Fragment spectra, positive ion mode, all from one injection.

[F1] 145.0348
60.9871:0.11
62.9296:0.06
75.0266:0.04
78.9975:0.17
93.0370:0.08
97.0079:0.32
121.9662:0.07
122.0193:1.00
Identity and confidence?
No confident match or formula. Retention time: 321 s.

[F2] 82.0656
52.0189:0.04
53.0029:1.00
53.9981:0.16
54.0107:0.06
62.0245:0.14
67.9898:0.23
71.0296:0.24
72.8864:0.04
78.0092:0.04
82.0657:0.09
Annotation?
Unassigned. Retention time: 322 s.

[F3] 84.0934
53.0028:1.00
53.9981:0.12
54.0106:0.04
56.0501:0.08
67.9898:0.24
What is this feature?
Unknown. Retention time: 308 s.

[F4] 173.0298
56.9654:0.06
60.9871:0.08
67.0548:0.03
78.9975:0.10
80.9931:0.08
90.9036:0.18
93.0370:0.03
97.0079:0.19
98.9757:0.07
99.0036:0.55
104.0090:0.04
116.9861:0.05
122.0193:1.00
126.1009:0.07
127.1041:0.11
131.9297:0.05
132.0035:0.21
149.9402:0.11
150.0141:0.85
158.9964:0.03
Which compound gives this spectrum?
No annotation. Retention time: 308 s.

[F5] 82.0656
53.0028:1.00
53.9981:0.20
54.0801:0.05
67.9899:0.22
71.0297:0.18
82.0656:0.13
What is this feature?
No confident match or formula. Retention time: 310 s.

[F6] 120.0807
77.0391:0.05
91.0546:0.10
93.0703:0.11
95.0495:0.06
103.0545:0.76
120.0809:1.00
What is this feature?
Ion formula C8H10N+; adduct and structure open. Retention time: 319 s.
Fragment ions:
- 77.0391: C6H5+ (C2H5N lost)
- 91.0546: C7H7+ (CH3N lost)
- 93.0703: C7H9+ (HCN lost)
- 103.0545: C8H7+ (NH3 lost)
- 120.0809: C8H10N+ precursor

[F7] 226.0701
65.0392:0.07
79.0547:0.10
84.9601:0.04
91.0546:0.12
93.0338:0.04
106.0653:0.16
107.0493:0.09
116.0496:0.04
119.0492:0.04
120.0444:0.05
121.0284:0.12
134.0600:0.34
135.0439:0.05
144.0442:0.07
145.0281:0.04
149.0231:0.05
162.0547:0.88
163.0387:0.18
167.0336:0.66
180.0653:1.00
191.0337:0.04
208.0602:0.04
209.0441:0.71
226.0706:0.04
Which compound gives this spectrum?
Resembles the [M+H]+ spectrum of dopa (NC(Cc1ccc(O)c(O)c1)C(=O)O, m/z 198.0761); the precursor differs by +CO. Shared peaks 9, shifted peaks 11. Likely C10H11NO5, observed as [M+H]+. The link is tentative. Retention time: 314 s.
Fragment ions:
- 65.0392: C5H5+
- 79.0547: C6H7+
- 91.0546: C7H7+
- 93.0338: C6H5O+
- 106.0653: C7H8N+
- 107.0493: C7H7O+
- 119.0492: C8H7O+
- 121.0284: C7H5O2+
- 134.0600: C8H8NO+ (C2H4O4 lost)
- 135.0439: C8H7O2+ (C2H5NO3 lost)
- 145.0281: C9H5O2+ (CH7NO3 lost)
- 162.0547: C9H8NO2+ (CH2O2 + H2O lost)
- 163.0387: C9H7O3+ (CH5NO2 lost)
- 167.0336: C8H7O4+ (C2H5NO lost)
- 180.0653: C9H10NO3+ (CH2O2 lost)
- 191.0337: C10H7O4+ (H2O + NH3 lost)
- 209.0441: C10H9O5+ (NH3 lost)
- 226.0706: C10H12NO5+ precursor

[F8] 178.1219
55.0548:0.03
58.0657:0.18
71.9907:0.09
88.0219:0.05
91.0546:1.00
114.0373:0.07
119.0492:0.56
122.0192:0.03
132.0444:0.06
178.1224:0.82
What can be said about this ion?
Ion formula C11H16NO+; adduct and structure open. Retention time: 342 s.
Structure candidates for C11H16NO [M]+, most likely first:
- 9% trimethyl-(2-oxo-1-phenylethyl)azanium, C[N+](C)(C)C(C=O)c1ccccc1
- 9% (4-formylphenyl)methyl-trimethylazanium, C[N+](C)(C)Cc1ccc(C=O)cc1
- 7% trimethyl(phenacyl)azanium, C[N+](C)(C)CC(=O)c1ccccc1
- 75% not listed
Fragment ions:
- 58.0657: C3H8N+
- 91.0546: C7H7+ (C4H9NO lost)
- 119.0492: C8H7O+ (C3H9N lost)
- 178.1224: C11H16NO+ precursor

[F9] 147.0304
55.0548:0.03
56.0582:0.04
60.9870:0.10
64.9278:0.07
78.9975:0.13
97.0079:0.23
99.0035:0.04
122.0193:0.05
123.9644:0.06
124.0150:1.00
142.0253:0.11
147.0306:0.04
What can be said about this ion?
No confident match or formula. Retention time: 338 s.

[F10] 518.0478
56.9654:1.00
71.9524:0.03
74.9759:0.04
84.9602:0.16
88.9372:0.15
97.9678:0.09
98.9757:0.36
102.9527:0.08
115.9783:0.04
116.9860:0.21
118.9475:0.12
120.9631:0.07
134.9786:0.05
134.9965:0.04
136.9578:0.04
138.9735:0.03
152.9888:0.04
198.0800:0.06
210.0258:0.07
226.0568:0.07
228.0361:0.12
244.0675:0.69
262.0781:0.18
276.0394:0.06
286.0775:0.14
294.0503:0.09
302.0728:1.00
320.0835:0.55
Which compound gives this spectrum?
No annotation. Retention time: 339 s.

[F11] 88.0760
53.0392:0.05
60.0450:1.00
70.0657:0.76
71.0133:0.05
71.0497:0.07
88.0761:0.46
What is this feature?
Ion C4H10NO+, likely [M+H]+ of C4H9NO; structure open. Retention time: 335 s.
Structure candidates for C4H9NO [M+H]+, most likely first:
- 41% N-ethylacetamide, CCNC(C)=O
- 6% 3-methylazetidin-2-ol, CC1CNC1O
- 6% 1-methylazetidin-2-ol, CN1CCC1O
- 4% 2-methylazetidin-2-ol, CC1(O)CCN1
- 43% not listed
Fragment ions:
- 53.0392: C4H5+ (H2O + NH3 lost)
- 60.0450: C2H6NO+ (C2H4 lost)
- 70.0657: C4H8N+ (H2O lost)
- 71.0497: C4H7O+ (NH3 lost)
- 88.0761: C4H10NO+ precursor

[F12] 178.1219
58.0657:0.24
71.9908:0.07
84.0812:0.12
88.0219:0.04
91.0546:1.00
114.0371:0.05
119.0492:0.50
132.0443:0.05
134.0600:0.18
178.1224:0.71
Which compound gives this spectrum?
Ion formula C11H16NO+; adduct and structure open. Retention time: 330 s.
Structure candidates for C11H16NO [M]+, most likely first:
- 9% trimethyl-(2-oxo-1-phenylethyl)azanium, C[N+](C)(C)C(C=O)c1ccccc1
- 9% (4-formylphenyl)methyl-trimethylazanium, C[N+](C)(C)Cc1ccc(C=O)cc1
- 7% trimethyl(phenacyl)azanium, C[N+](C)(C)CC(=O)c1ccccc1
- 75% not listed
Fragment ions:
- 58.0657: C3H8N+
- 84.0812: C5H10N+ (C6H6O lost)
- 91.0546: C7H7+ (C4H9NO lost)
- 119.0492: C8H7O+ (C3H9N lost)
- 134.0600: C8H8NO+ (C3H8 lost)
- 178.1224: C11H16NO+ precursor

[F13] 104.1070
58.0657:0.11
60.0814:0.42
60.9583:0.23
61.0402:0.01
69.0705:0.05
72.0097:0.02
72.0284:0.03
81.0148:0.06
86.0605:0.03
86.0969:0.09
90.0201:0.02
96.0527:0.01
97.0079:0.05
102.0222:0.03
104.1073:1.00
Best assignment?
Ion formula C5H14NO+; adduct and structure open. Retention time: 311 s.
Fragment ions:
- 58.0657: C3H8N+ (C2H6O lost)
- 60.0814: C3H10N+ (C2H4O lost)
- 69.0705: C5H9+ (H2O + NH3 lost)
- 86.0969: C5H12N+ (H2O lost)
- 104.1073: C5H14NO+ precursor

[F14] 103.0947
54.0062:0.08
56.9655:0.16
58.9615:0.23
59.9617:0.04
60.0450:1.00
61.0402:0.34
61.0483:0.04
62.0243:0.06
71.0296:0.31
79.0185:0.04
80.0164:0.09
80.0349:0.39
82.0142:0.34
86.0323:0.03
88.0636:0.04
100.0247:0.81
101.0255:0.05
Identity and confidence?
No confident match or formula. Retention time: 329 s.

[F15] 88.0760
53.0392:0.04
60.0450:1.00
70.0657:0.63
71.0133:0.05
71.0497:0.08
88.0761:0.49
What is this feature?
Ion C4H10NO+, likely [M+H]+ of C4H9NO; structure open. Retention time: 310 s.
Structure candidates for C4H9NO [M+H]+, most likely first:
- 41% N-ethylacetamide, CCNC(C)=O
- 6% 3-methylazetidin-2-ol, CC1CNC1O
- 6% 1-methylazetidin-2-ol, CN1CCC1O
- 4% 2-methylazetidin-2-ol, CC1(O)CCN1
- 43% not listed
Fragment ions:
- 60.0450: C2H6NO+ (C2H4 lost)
- 70.0657: C4H8N+ (H2O lost)
- 71.0497: C4H7O+ (NH3 lost)
- 88.0761: C4H10NO+ precursor

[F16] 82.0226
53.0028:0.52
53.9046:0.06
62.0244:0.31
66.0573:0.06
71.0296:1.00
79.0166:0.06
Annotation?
No annotation. Retention time: 339 s.

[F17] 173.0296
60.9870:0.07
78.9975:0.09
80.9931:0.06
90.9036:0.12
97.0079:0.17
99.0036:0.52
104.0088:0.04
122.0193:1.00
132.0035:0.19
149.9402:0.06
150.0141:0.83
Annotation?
No annotation. Retention time: 324 s.

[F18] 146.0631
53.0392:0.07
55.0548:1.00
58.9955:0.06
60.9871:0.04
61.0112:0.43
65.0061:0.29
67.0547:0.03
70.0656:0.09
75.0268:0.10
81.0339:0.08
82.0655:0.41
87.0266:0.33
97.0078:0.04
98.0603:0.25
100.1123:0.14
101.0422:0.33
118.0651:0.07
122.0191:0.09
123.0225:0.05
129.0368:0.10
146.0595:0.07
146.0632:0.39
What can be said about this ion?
Ion formula C6H12NOS+; adduct and structure open. Retention time: 334 s.
Fragment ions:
- 53.0392: C4H5+ (C2H7NOS lost)
- 55.0548: C4H7+ (C2H5NOS lost)
- 58.9955: C2H3S+ (C4H9NO lost)
- 61.0112: C2H5S+ (C4H7NO lost)
- 65.0061: CH5OS+ (C5H7N lost)
- 70.0656: C4H8N+ (C2H4OS lost)
- 75.0268: C3H7S+ (C3H5NO lost)
- 81.0339: C5H5O+ (CH7NS lost)
- 82.0655: C5H8N+ (CH4OS lost)
- 87.0266: C4H7S+ (C2H5NO lost)
- 98.0603: C5H8NO+ (CH4S lost)
- 101.0422: C5H9S+ (CH3NO lost)
- 129.0368: C6H9OS+ (NH3 lost)
- 146.0632: C6H12NOS+ precursor

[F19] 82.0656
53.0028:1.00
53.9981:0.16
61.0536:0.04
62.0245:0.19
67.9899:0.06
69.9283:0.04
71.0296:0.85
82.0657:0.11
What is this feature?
No confident match or formula. Retention time: 333 s.

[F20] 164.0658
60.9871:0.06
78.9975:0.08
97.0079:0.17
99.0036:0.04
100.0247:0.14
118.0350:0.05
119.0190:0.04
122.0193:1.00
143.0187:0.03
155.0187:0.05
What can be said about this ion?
No annotation. Retention time: 315 s.

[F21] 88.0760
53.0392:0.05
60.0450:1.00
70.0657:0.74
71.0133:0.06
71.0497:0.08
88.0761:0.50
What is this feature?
Ion C4H10NO+, likely [M+H]+ of C4H9NO; structure open. Retention time: 322 s.
Structure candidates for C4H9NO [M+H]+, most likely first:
- 41% N-ethylacetamide, CCNC(C)=O
- 6% 3-methylazetidin-2-ol, CC1CNC1O
- 6% 1-methylazetidin-2-ol, CN1CCC1O
- 4% 2-methylazetidin-2-ol, CC1(O)CCN1
- 43% not listed
Fragment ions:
- 53.0392: C4H5+ (H2O + NH3 lost)
- 60.0450: C2H6NO+ (C2H4 lost)
- 70.0657: C4H8N+ (H2O lost)
- 71.0497: C4H7O+ (NH3 lost)
- 88.0761: C4H10NO+ precursor

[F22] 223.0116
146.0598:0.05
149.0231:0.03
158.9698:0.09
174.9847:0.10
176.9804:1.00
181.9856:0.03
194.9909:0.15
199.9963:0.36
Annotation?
No confident match or formula. Retention time: 340 s.

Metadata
Organism or sample type: Arabidopsis thaliana
Acquired on: Q Exactive
Preparation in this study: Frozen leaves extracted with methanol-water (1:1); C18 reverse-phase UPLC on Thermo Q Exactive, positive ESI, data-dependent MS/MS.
Setting: far-red enriched light
Material: leaves
Time: 6 h after wounding
Genotype: wild type (Col)
Treatment: wounding
Extract: methanol-water (1:1)
Method: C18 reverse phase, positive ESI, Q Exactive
Title: Athaliana WT mutant 0-6h positive mode
